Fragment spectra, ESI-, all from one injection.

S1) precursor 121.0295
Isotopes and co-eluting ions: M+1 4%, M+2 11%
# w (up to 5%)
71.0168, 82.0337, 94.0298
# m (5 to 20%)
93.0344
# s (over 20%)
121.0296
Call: Ion formula C7H5O2-; adduct and structure open. Eluted at 23.7 min.

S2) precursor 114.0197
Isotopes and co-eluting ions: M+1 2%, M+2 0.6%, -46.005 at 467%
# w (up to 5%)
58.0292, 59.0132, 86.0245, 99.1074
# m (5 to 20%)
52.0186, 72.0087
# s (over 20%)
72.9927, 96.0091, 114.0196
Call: Fragments: 96.0091 C4H2NO2-, 72.9927 C2HO3-, 72.0087 C2H2NO2-. Ion formula C4H4NO3-; adduct and structure open. Eluted at 23.7 min.

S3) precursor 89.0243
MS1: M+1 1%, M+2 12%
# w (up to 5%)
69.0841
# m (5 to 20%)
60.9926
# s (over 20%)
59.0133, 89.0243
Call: Main product ions: 60.9926 CHO3-, 59.0133 C2H3O2-. C3H5O3-; most likely C3H6O3 as [M-H]-. No structure assigned. Eluted at 23.7 min.
Candidates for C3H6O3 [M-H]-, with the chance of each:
  3-hydroxypropionic acid, O=C(O)CCO: 35%
  Dihydroxyacetone, O=C(CO)CO: 12%
  oxetane-2,2-diol, OC1(O)CCO1: 7%
  3-(hydroxymethyl)oxiran-2-ol, OCC1OC1O: 4%
  none of these: 42%

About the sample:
Sample origin: Mus musculus
Acquired on: Thermo Exactive Plus Orbitrap
Treatment: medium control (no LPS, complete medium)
Material: bone marrow-derived macrophages
Method: HILIC, negative mode
Genotype: wild type
Time: 9 h
Run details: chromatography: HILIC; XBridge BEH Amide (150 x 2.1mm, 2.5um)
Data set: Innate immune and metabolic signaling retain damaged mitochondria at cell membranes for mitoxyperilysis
